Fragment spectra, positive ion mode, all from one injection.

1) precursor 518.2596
86.0963 9 C5H12N+
132.0985 9
136.0740 43
141.1000 77 C7H13N2O+
142.1061 8
169.0947 100 C8H13N2O2+
170.0985 13
173.0900 12 C7H13N2O3+
173.1246 7
175.1161 11 C6H15N4O2+
187.1050 84 C8H15N2O3+
261.1238 8 C19H17O+
261.1428 8 C11H21N2O5+
332.1554 24
333.1609 7
350.1706 16 C22H24NO3+
516.3182 7
518.2651 10
Assignment: Ion C25H36N5O7+, likely [M+H]+ of C25H35N5O7; structure open. Class: Polypeptides. Confidence 0.94. It comes off at 131 s.
Structure candidates for C25H35N5O7 [M+H]+, most likely first: CC(N)C(=O)N1CCCC1C(=O)NC(Cc1ccc(O)cc1)C(=O)N1CCCC1C(=O)NC(C)C(=O)O (in silico), p=8% | CC(NC(=O)C1CCCN1C(=O)C(C)NC(=O)C1CCCN1C(=O)C(N)Cc1ccc(O)cc1)C(=O)O (in silico), p=3% | not listed, p=89%

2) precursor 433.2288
72.0807 8 C4H10N+
102.0519 6
105.0630 4
126.0531 17 C6H8NO2+
144.0630 8 C6H10NO3+
154.0466 14
159.0887 7 C10H11N2+
168.0711 4
171.0744 14 C7H11N2O3+
183.1104 4 C9H15N2O2+
189.0850 100 C7H13N2O4+
190.0871 8
199.0731 4
201.1212 14 C9H17N2O3+
217.0793 82 C8H13N2O5+
217.1528 17 C10H21N2O3+
218.0832 9
316.1477 7 C13H22N3O6+
Assignment: Ion C18H33N4O8+, likely [M+H]+ of C18H32N4O8; structure open. Confidence 0.94. It comes off at 81 s.
Structure candidates for C18H32N4O8 [M+H]+, most likely first: CC(C)C(NC(=O)C(NC(=O)C(CCC(=O)O)NC(=O)C(N)CO)C(C)C)C(=O)O (in silico), p=18% | not listed, p=82%

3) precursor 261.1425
84.0433 100 C4H6NO+
85.0462 3
86.0587 3
86.0954 63 C5H12N+
102.0527 5
114.0527 8 C5H8NO2+
130.0472 25 C5H8NO3+
132.1000 17 C6H14NO2+
142.0474 33 C6H8NO3+
152.1043 12 C9H14NO+
156.0625 4
169.0829 9 C9H13O3+ (C2H8N2O2 lost)
170.1155 7 C9H16NO2+ (C2H5NO3 lost)
198.1101 26 C10H16NO3+ (CH5NO2 lost)
244.1156 12 C11H18NO5+ (NH3 lost)
Assignment: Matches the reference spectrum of gamma-Glutamylleucine. Formula C11H20N2O5, ion [M+H]+, structure CC(C)CC(NC(=O)CCC(N)C(=O)O)C(=O)O. No standard was run, so an isomer is possible. (Organic acids and derivatives > Carboxylic acids and derivatives). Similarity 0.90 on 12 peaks. It comes off at 71 s.

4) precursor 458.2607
70.0650 7 C4H8N+
86.0971 5
129.0642 5 C5H9N2O2+
133.0576 19
141.1003 8 C7H13N2O+
157.1312 51 C8H17N2O+
158.1338 10
169.0939 6
184.0705 4 C7H10N3O3+
185.1252 30
187.0693 7 C7H11N2O4+
203.1010 100 C8H15N2O4+
204.1024 10
216.0946 5 C8H14N3O4+
227.0645 6 C9H11N2O5+
243.1333 4
244.0899 16 C9H14N3O5+
274.1358 8 C11H20N3O5+
Assignment: Ion C20H36N5O7+, likely [M+H]+ of C20H35N5O7; structure open. Class: Polypeptides. Confidence 0.91. It comes off at 75 s.
Structure candidates for C20H35N5O7 [M+H]+, most likely first: CC(C)CC(NC(=O)C(C)N)C(=O)NC(C)C(=O)N1CCCC1C(=O)NC(CO)C(=O)O (in silico), p=11% | CCC(C)C(NC(=O)C(C)N)C(=O)NC(C)C(=O)N1CCCC1C(=O)NC(CO)C(=O)O (in silico), p=4% | not listed, p=85%

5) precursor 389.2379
70.0641 5 C4H8N+
72.0794 10 C4H10N+
86.0948 15 C5H12N+
102.0536 5 C4H8NO2+
110.0682 7
120.0630 6
130.0480 6 C5H8NO3+
141.0605 4
143.1154 100 C7H15N2O+
144.1192 9
149.0227 5 C8H5O3+
171.1093 23
175.1149 5
201.1193 6
219.1314 13 C9H19N2O4+
229.1559 6
Assignment: Ion C17H33N4O6+, likely [M+H]+ of C17H32N4O6; structure open. Confidence 0.97. It comes off at 115 s.

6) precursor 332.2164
74.0614 8
84.0799 4 C5H10N+
86.0953 22 C5H12N+
101.0681 5
110.0710 10 C5H8N3+
120.0789 23
124.1105 5 C8H14N+
129.0961 4
130.0868 6
132.0776 4
136.0696 8
141.0634 7 C6H9N2O2+
142.1203 22 C8H16NO+
143.1111 6
147.1084 5
159.0887 14 C10H11N2+
187.1424 100 C9H19N2O2+
188.1462 10
Assignment: Ion C15H30N3O5+, likely [M+H]+ of C15H29N3O5; structure open. Confidence 0.97. It comes off at 129 s.
Structure candidates for C15H29N3O5 [M+H]+, most likely first: Thr-Leu-Val, CC(C)CC(NC(=O)C(N)C(C)O)C(=O)NC(C(=O)O)C(C)C, p=7% | Thr-Ile-Val, CCC(C)C(NC(=O)C(N)C(C)O)C(=O)NC(C(=O)O)C(C)C, p=7% | not listed, p=86%

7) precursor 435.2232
70.0648 12 C4H8N+
84.0432 3
86.0941 3
110.0701 3
120.0789 47
121.0818 3
156.0756 10 C6H10N3O2+
159.0901 7 C10H11N2+
171.1107 4
176.1056 26 C11H14NO+
181.0932 6
187.1047 100 C8H15N2O3+
188.1093 6
201.1199 4
221.1268 13 C12H17N2O2+
235.1160 4
249.1174 4
253.1276 6 C11H17N4O3+
Assignment: Ion C21H31N4O6+, likely [M+H]+ of C21H30N4O6; structure open. Class: Polypeptides. Confidence 0.98. It comes off at 107 s.
Structure candidates for C21H30N4O6 [M+H]+, most likely first: CC(NC(=O)C1CCCN1C(=O)C(NC(=O)C(N)Cc1ccccc1)C(C)O)C(=O)O (in silico), p=21% | not listed, p=79%

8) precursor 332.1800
70.0643 14 C4H8N+
84.0429 28 C4H6NO+
86.0954 55 C5H12N+
102.0532 40 C4H8NO2+
110.0588 11 C6H8NO+
130.0494 16 C5H8NO3+
130.0834 20
132.0999 100 C6H14NO2+
142.0836 17 C7H12NO2+
155.0789 56 C7H11N2O2+
157.1324 10 C8H17N2O+
173.0905 39 C7H13N2O3+
183.0752 13 C8H11N2O3+
187.1049 32 C8H15N2O3+
197.1268 11 C10H17N2O2+
201.0867 17 C11H11N3O+•
203.1361 23 C9H19N2O3+
217.1166 50 C9H17N2O4+
Assignment: Ion C14H26N3O6+, likely [M+H]+ of C14H25N3O6; structure open. Confidence 0.98. It comes off at 70 s.
Structure candidates for C14H25N3O6 [M+H]+, most likely first: Glu-Ala-Leu, CC(C)CC(NC(=O)C(C)NC(=O)C(N)CCC(=O)O)C(=O)O, p=8% | Glu-Ala-Ile, CCC(C)C(NC(=O)C(C)NC(=O)C(N)CCC(=O)O)C(=O)O, p=4% | not listed, p=88%

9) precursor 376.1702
84.0433 24 C4H6NO+
86.0952 30 C5H12N+
88.0383 19 C3H6NO2+
98.0209 13
102.0528 40 C4H8NO2+
132.0987 35
136.0377 19 C7H6NO2+
139.0465 18
154.0477 21 C7H8NO3+
157.0571 27
172.0576 29 C7H10NO4+
181.0576 61 C8H9N2O3+
182.0446 15 C11H6N2O+•
197.1264 29 C10H17N2O2+
199.0704 37 C8H11N2O4+
217.0801 100 C8H13N2O5+
243.1308 21 C11H19N2O4+
245.0742 16 C9H13N2O6+
Assignment: Ion C15H26N3O8+, likely [M+H]+ of C15H25N3O8; structure open. Class: Polypeptides. Confidence 0.97. It comes off at 68 s.
Structure candidates for C15H25N3O8 [M+H]+, most likely first: Asp-Glu-Leu, CC(C)CC(NC(=O)C(CCC(=O)O)NC(=O)C(N)CC(=O)O)C(=O)O, p=10% | Asp-Glu-Ile, CCC(C)C(NC(=O)C(CCC(=O)O)NC(=O)C(N)CC(=O)O)C(=O)O, p=7% | Glu-Asp-Ile, CCC(C)C(NC(=O)C(CC(=O)O)NC(=O)C(N)CCC(=O)O)C(=O)O, p=4% | not listed, p=79%

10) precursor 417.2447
70.0645 5 C4H8N+
86.0953 38 C5H12N+
115.0844 5 C5H11N2O+
116.0692 14 C5H10NO2+
130.0957 6 C5H12N3O+
143.1158 5 C7H15N2O+
156.1104 13
158.0894 18
173.1266 12 C8H17N2O2+
175.1158 55 C6H15N4O2+
187.1055 7 C8H15N2O3+
197.1262 12 C10H17N2O2+
201.1199 5
215.1366 10 C10H19N2O3+
225.1205 8 C11H17N2O3+
271.1737 21 C12H23N4O3+
399.2299 6 C17H31N6O5+ (H2O lost)
417.2447 100 C17H33N6O6+ precursor
Assignment: Ion C17H33N6O6+, likely [M+H]+ of C17H32N6O6; structure open. Class: Polypeptides. Confidence 0.93. It comes off at 53 s.

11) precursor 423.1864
84.0423 20
101.0694 13 C4H9N2O+
102.0524 11
120.0785 100
121.0819 12
129.0644 22 C5H9N2O2+
159.0854 16 C5H11N4O2+
166.0846 45 C9H12NO2+
167.0811 30
195.0735 32 C9H11N2O3+
212.0999 55 C9H14N3O3+
213.0877 26 C14H13O2+
230.1109 16 C9H16N3O4+
231.1098 9 C13H15N2O2+
240.0962 18 C10H14N3O4+
258.1095 9 C15H16NO3+
277.1177 19 C17H15N3O+•
405.1780 22
Assignment: The ion is C19H27N4O7+. Confidence 0.99. It comes off at 97 s.

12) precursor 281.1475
72.0802 9 C4H10N+
84.0798 4 C5H10N+
86.0937 4
91.0532 9 C7H7+
107.0476 6 C7H7O+
110.0711 9
119.0470 20 C8H7O+
120.0777 7
123.0398 3
129.0986 5
130.0844 11 C6H12NO2+
136.0730 100
137.0761 12
147.0407 7
147.1099 7
165.0515 9
175.1149 5
182.0763 6
Assignment: Ion C14H21N2O4+, likely [M+H]+ of C14H20N2O4; structure open. Class: Carboxylic acids and derivatives. Confidence 0.97. It comes off at 41 s.
Structure candidates for C14H20N2O4 [M+H]+, most likely first: CCCC(N)C(=O)NC(Cc1ccc(O)cc1)C(=O)O, p=11% | Tyrosyl-Valine, CC(C)C(NC(=O)C(N)Cc1ccc(O)cc1)C(=O)O, p=5% | CCC(CN)C(=O)NC(Cc1ccc(O)cc1)C(=O)O, p=3% | not listed, p=81%

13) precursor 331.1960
83.0591 17 C4H7N2+
84.0434 35 C4H6NO+
86.0956 56 C5H12N+
101.0700 20 C4H9N2O+
129.0635 32 C5H9N2O2+
141.0648 17 C6H9N2O2+
152.1037 28 C7H12N4+•
155.0784 14
169.1307 19 C9H17N2O+
196.1428 100 C10H18N3O+
197.1262 93 C10H17N2O2+
198.1299 13
200.1012 13 C8H14N3O3+
203.1364 10 C9H19N2O3+
214.1528 32 C10H20N3O2+
215.1366 18 C10H19N2O3+
224.1349 13
313.1838 10 C14H25N4O4+ (H2O lost)
Assignment: Ion C14H27N4O5+, likely [M+H]+ of C14H26N4O5; structure open. Confidence 0.94. It comes off at 39 s.
Structure candidates for C14H26N4O5 [M+H]+, most likely first: Gln-Leu-Ala, CC(C)CC(NC(=O)C(N)CCC(N)=O)C(=O)NC(C)C(=O)O, p=15% | Gln-Ile-Ala, CCC(C)C(NC(=O)C(N)CCC(N)=O)C(=O)NC(C)C(=O)O, p=4% | not listed, p=81%

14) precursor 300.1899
70.0642 14 C4H8N+
72.0800 8 C4H10N+
84.0442 6 C4H6NO+
86.0953 25 C5H12N+
102.0528 5
110.0699 32 C5H8N3+
116.0691 11 C5H10NO2+
120.0773 10
127.0845 4
129.0996 7
130.0827 4
159.1088 6
175.1149 7
187.1057 100 C8H15N2O3+
188.1080 5
203.1359 10 C9H19N2O3+ (C5H7NO lost)
Assignment: Level 3: related to the [M+H]+ ion of Leucylproline, CC(C)CC(N)C(=O)N1CCCC1C(=O)O, with +C3H5NO (+71.0371 Da). Likely C14H25N3O4, observed as [M+H]+. The scaffold is a hypothesis. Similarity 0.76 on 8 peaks. It comes off at 60 s.

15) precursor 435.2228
70.0646 6 C4H8N+
120.0788 43
121.0830 4
156.0745 12 C6H10N3O2+
157.1333 3
159.0883 7
171.1088 5
176.1052 33 C11H14NO+
181.0935 4
186.0984 4
187.1053 100 C8H15N2O3+
188.1081 11
199.1022 3
205.1143 5
209.0902 4 C10H13N2O3+
221.1284 11 C17H17+
249.1234 5 C18H17O+
253.1270 5 C11H17N4O3+
Assignment: Ion C21H31N4O6+, likely [M+H]+ of C21H30N4O6; structure open. Class: Polypeptides. Confidence 0.98. It comes off at 106 s.
Structure candidates for C21H30N4O6 [M+H]+, most likely first: CC(NC(=O)C1CCCN1C(=O)C(NC(=O)C(N)Cc1ccccc1)C(C)O)C(=O)O (in silico), p=21% | not listed, p=79%

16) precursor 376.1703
84.0432 18 C4H6NO+
86.0946 18 C5H12N+
88.0368 14
102.0531 36 C4H8NO2+
132.0995 29 C6H14NO2+
136.0376 15 C7H6NO2+
139.0461 14
154.0483 21 C7H8NO3+
157.0588 23 C6H9N2O3+
172.0582 23 C7H10NO4+
181.0592 55 C8H9N2O3+
182.0454 8
197.1261 21 C10H17N2O2+
199.0711 28 C11H9N3O+•
217.0793 100 C8H13N2O5+
218.0796 8 C12H12NO3+
243.1298 19 C11H19N2O4+
245.0735 11 C9H13N2O6+
Assignment: Ion C15H26N3O8+, likely [M+H]+ of C15H25N3O8; structure open. Class: Polypeptides. Confidence 0.97. It comes off at 66 s.
Structure candidates for C15H25N3O8 [M+H]+, most likely first: Asp-Glu-Leu, CC(C)CC(NC(=O)C(CCC(=O)O)NC(=O)C(N)CC(=O)O)C(=O)O, p=10% | Asp-Glu-Ile, CCC(C)C(NC(=O)C(CCC(=O)O)NC(=O)C(N)CC(=O)O)C(=O)O, p=7% | Glu-Asp-Ile, CCC(C)C(NC(=O)C(CC(=O)O)NC(=O)C(N)CCC(=O)O)C(=O)O, p=4% | not listed, p=79%

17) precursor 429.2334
70.0653 10 C4H8N+
86.0950 3
143.1184 3
169.0962 3
169.1305 5 C9H17N2O+
185.0898 9 C8H13N2O3+
187.1054 14 C8H15N2O3+
187.1425 5 C9H19N2O2+
213.0855 3
215.1031 5
215.1366 100 C10H19N2O3+
216.1392 11
217.1154 11 C9H17N2O4+
225.1232 4
229.1523 8 C11H21N2O3+
295.1218 6 C9H19N4O7+
330.1614 7 C14H24N3O6+ (C5H9NO lost)
Assignment: Ion C19H33N4O7+, likely [M+H]+ of C19H32N4O7; structure open. Class: Polypeptides. Confidence 0.98. It comes off at 107 s.
Structure candidates for C19H32N4O7 [M+H]+, most likely first: CC(C)C(N)C(=O)NC(CC(=O)O)C(=O)N1CCCC1C(=O)NC(C(=O)O)C(C)C (in silico), p=16% | not listed, p=84%

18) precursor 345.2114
86.0952 55 C5H12N+
96.0804 5 C6H10N+
113.1056 7 C6H13N2+
116.0703 6 C5H10NO2+
118.0833 13
130.0841 6 C6H12NO2+
136.0738 6
138.0853 8 C3H12N3O3+
141.1003 58 C7H13N2O+
155.1157 84 C8H15N2O+
156.1182 7
166.0863 12
183.1113 33 C9H15N2O2+
200.1365 100 C9H18N3O2+
201.1407 6
231.1692 6 C11H23N2O3+
241.1512 10 C12H21N2O3+
311.1587 6
Assignment: Ion C15H29N4O5+, likely [M+H]+ of C15H28N4O5; structure open. Confidence 0.99. It comes off at 130 s.
Structure candidates for C15H28N4O5 [M+H]+, most likely first: Asn-Leu-Val, CC(C)CC(NC(=O)C(N)CC(N)=O)C(=O)NC(C(=O)O)C(C)C, p=15% | Asn-Ile-Val, CCC(C)C(NC(=O)C(N)CC(N)=O)C(=O)NC(C(=O)O)C(C)C, p=11% | not listed, p=74%

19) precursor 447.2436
72.0799 20 C4H10N+
84.0431 7 C4H6NO+
86.0950 38 C5H12N+
102.0535 31 C4H8NO2+
106.0465 7
129.0632 12
132.0984 10
141.0626 9
187.0664 12
197.1265 34 C10H17N2O2+
201.1210 100 C9H17N2O3+
202.1208 14 C13H16NO+
215.1358 47 C10H19N2O3+
219.1316 24 C9H19N2O4+
225.1227 8 C11H17N2O3+
229.1150 65 C10H17N2O4+
230.1193 10
243.1322 18 C11H19N2O4+
Assignment: Ion C19H35N4O8+, likely [M+H]+ of C19H34N4O8; structure open. Class: Polypeptides. Confidence 0.98. It comes off at 92 s.
Structure candidates for C19H34N4O8 [M+H]+, most likely first: CC(C)CC(NC(=O)C(CCC(=O)O)NC(=O)C(N)C(C)C)C(=O)NC(CO)C(=O)O (in silico), p=12% | CCC(C)C(NC(=O)C(CCC(=O)O)NC(=O)C(N)C(C)C)C(=O)NC(CO)C(=O)O (in silico), p=5% | not listed, p=83%

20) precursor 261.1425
69.0688 8 C5H9+
84.0430 100 C4H6NO+
84.0800 40 C5H10N+
86.0953 83 C5H12N+
102.0528 36 C4H8NO2+
110.0691 8
120.0770 13
129.1019 13 C6H13N2O+
130.0829 33
132.0997 40 C6H14NO2+
136.0741 12
140.0677 8
143.1154 9 C7H15N2O+
147.1090 12
175.1154 13
187.1420 8 C9H19N2O2+ (C2H2O3 lost)
197.1244 26
204.1324 8
Assignment: Ion C11H21N2O5+, likely [M+H]+ of C11H20N2O5; structure open. Class: Carboxylic acids and derivatives. Confidence 0.94. It comes off at 45 s.
Structure candidates for C11H20N2O5 [M+H]+, most likely first: Glu-Leu, CC(C)CC(NC(=O)C(N)CCC(=O)O)C(=O)O, p=50% | glutamylisoleucine, CCC(C)C(NC(=O)C(N)CCC(=O)O)C(=O)O, p=4% | not listed, p=46%

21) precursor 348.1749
86.0955 21 C5H12N+
102.0525 10
120.0786 100
126.0513 22
129.0628 11
132.0995 37 C6H14NO2+
136.0722 28
144.0632 19 C6H10NO3+
153.0641 9 C7H9N2O2+
154.0479 9 C7H8NO3+
166.0840 8 C9H12NO2+
171.0742 35 C7H11N2O3+
173.1260 24 C8H17N2O2+
177.0996 39 C10H13N2O+
183.1115 24 C9H15N2O2+
189.0849 30 C7H13N2O4+
201.1209 32 C9H17N2O3+
217.0805 10 C8H13N2O5+
Assignment: Ion C14H26N3O7+, likely [M+H]+ of C14H25N3O7; structure open. Confidence 0.95. It comes off at 62 s.

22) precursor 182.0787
77.0388 4 C6H5+ phenyl
84.0798 9 C5H10N+ (C4H2O3 lost)
91.0530 100 C7H7+ benzyl/tropylium
92.0563 4
95.0473 50 C6H7O+ (piece *c1ccc(O)cc1)
103.0518 4
105.0429 5
107.0466 17
109.0646 5 C7H9O+ (piece *Cc1ccc(O)cc1)
118.0633 12 C8H8N+ (CH2O2 + H2O lost)
119.0469 75 C8H7O+ (CH5NO2 lost)
120.0491 9
123.0419 61 C7H7O2+ (C2H5NO lost)
124.0440 3
136.0733 80
137.0758 8
147.0413 10 C9H7O2+ (H2O + NH3 lost)
Assignment: Tyrosine, NC(Cc1ccc(O)cc1)C(=O)O; C9H11NO3, [M+H]+. No standard was run. Class: Carboxylic acids and derivatives. Confidence 0.91. It comes off at 18 s.
Structure candidates for C9H11NO3 [M+H]+, most likely first: Tyrosine, NC(Cc1ccc(O)cc1)C(=O)O, p=91% | not listed, p=9%

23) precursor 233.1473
74.0595 75 C3H8NO+
84.0439 6 C4H6NO+
84.0796 10 C5H10N+
86.0953 100 C5H12N+
87.0991 8
101.0708 5 C4H9N2O+
110.0690 7
120.0776 6
124.1104 5 C8H14N+
126.1250 4
130.0657 5
130.0840 9 C6H12NO2+
132.1003 42 C6H14NO2+
142.1207 16 C8H16NO+ (C2H5NO3 lost)
143.1160 5 C7H15N2O+ (C3H6O3 lost)
159.0910 7
169.1304 11 C9H17N2O+ (CH2O2 + H2O lost)
187.1413 13 C9H19N2O2+ (CH2O2 lost)
Assignment: Ion C10H21N2O4+, likely [M+H]+ of C10H20N2O4; structure open. Class: Carboxylic acids and derivatives. Confidence 0.99. It comes off at 37 s.
Structure candidates for C10H20N2O4 [M+H]+, most likely first: Thr-Ile, CCC(C)C(NC(=O)C(N)C(C)O)C(=O)O, p=18% | Threonylleucine, CC(C)CC(NC(=O)C(N)C(C)O)C(=O)O, p=6% | not listed, p=76%

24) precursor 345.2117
72.0810 11 C4H10N+
86.0951 68 C5H12N+
87.0982 10
98.0240 9
110.0212 16
110.0694 8 C5H8N3+
110.0946 8 C7H12N+
116.0691 8 C5H10NO2+
118.0841 22 C5H12NO2+
136.0735 20
138.0871 8 C3H12N3O3+
141.0995 84 C7H13N2O+
155.1160 96 C8H15N2O+
166.0832 13
183.1104 43 C9H15N2O2+
185.0928 10
200.1376 100 C9H18N3O2+
303.1414 12
Assignment: Ion C15H29N4O5+, likely [M+H]+ of C15H28N4O5; structure open. Confidence 0.98. It comes off at 132 s.
Structure candidates for C15H28N4O5 [M+H]+, most likely first: Asn-Leu-Val, CC(C)CC(NC(=O)C(N)CC(N)=O)C(=O)NC(C(=O)O)C(C)C, p=15% | Asn-Ile-Val, CCC(C)C(NC(=O)C(N)CC(N)=O)C(=O)NC(C(=O)O)C(C)C, p=11% | not listed, p=74%

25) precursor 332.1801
84.0431 22 C4H6NO+
86.0954 100 C5H12N+
90.0527 17
102.0530 34 C4H8NO2+
115.0476 20
130.0473 40 C5H8NO3+
132.0992 63
143.1184 13
145.0602 15 C5H9N2O3+
155.0768 22
157.0594 14 C6H9N2O3+
173.1257 14 C8H17N2O2+
175.0700 23 C6H11N2O4+
185.1608 16
201.0842 87 C8H13N2O4+
215.1356 50 C10H19N2O3+
219.1285 11
243.1330 10 C11H19N2O4+ (C3H7NO2 lost)
Assignment: Ion C14H26N3O6+, likely [M+H]+ of C14H25N3O6; structure open. Confidence 0.98. It comes off at 48 s.

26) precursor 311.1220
84.0432 19 C4H6NO+
91.0527 3 C7H7+ benzyl/tropylium
119.0465 23
123.0421 45 C7H7O2+
124.0440 4
130.0471 8
136.0731 100
137.0770 10
147.0418 23 C9H7O2+
165.0521 56 C9H9O3+ (piece *C(Cc1ccc(O)cc1)C(=O)O)
166.0555 5
182.0788 11 C9H12NO3+ (piece *NC(Cc1ccc(O)cc1)C(=O)O)
202.0834 17 C12H12NO2+
248.0878 7 C13H14NO4+ (CH5NO2 lost)
294.0936 3 C14H16NO6+ (NH3 lost)
Assignment: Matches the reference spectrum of Glutamyltyrosine. Formula C14H18N2O6, ion [M+H]+, structure OC(=O)C(N)CCC(=O)NC(Cc1ccc(O)cc1)C(=O)O. Belongs to Carboxylic acids and derivatives. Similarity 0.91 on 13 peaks. It comes off at 35 s.

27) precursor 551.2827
120.0784 100
121.0823 9
129.0991 19
130.0846 10 C6H12NO2+
147.1105 19
186.1219 10 C8H16N3O2+
204.1321 52 C8H18N3O3+
205.1347 7
207.1096 5 C11H15N2O2+
217.0951 5 C12H13N2O2+
261.1209 22 C14H17N2O3+
274.1176 6
291.1639 56 C11H23N4O5+
292.1665 11
330.1448 9 C22H20NO2+
438.2347 20
439.2329 5
551.2812 87 C25H39N6O8+ precursor
Assignment: Ion C25H39N6O8+, likely [M+H]+ of C25H38N6O8; structure open. Class: Polypeptides. Confidence 0.98. It comes off at 127 s.
Structure candidates for C25H38N6O8 [M+H]+, most likely first: CC(=O)NC(C)C(=O)NC(Cc1ccccc1)C(=O)NC(CO)C(=O)NCC(=O)NC(CCCCN)C(=O)O (in silico), p=23% | not listed, p=77%

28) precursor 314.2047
70.0645 37 C4H8N+
102.0516 4
110.0697 11 C5H8N3+
120.0805 4
130.0838 6 C6H12NO2+
136.0733 5
157.0936 15
158.0899 4 C6H12N3O2+
169.1307 14 C9H17N2O+
185.0872 4
215.1364 100 C10H19N2O3+ (C5H9NO lost)
216.1383 8
229.1535 48 C11H21N2O3+ (C4H7NO lost)
Assignment: Ion C15H28N3O4+, likely [M+H]+ of C15H27N3O4; structure open. Confidence 0.99. It comes off at 85 s.
Structure candidates for C15H27N3O4 [M+H]+, most likely first: Val-Pro-Val, CC(C)C(N)C(=O)N1CCCC1C(=O)NC(C(=O)O)C(C)C, p=22% | Pro-Val-Val, CC(C)C(NC(=O)C(NC(=O)C1CCCN1)C(C)C)C(=O)O, p=6% | not listed, p=72%

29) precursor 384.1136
136.0595 12
162.0748 21
188.0540 13
192.0486 15
206.0649 9
234.0602 14 C9H8N5O3+
252.0704 100 C9H10N5O4+ (piece *n1cnc2c(NC(CC(=O)O)C(=O)O)ncnc21)
253.0733 9
384.1128 3 C14H18N5O8+ precursor
Assignment: S-N6-succinyladenosine, C14H17N5O8, [M+H]+, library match (level 2). SMILES O=C(O)CC(Nc1ncnc2c1ncn2C1OC(CO)C(O)C1O)C(=O)O. Class: Nucleosides, nucleotides, and analogues / Purine nucleosides. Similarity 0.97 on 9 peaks. It comes off at 42 s.

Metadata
Sample origin: Mus musculus
MS platform: impact
Method: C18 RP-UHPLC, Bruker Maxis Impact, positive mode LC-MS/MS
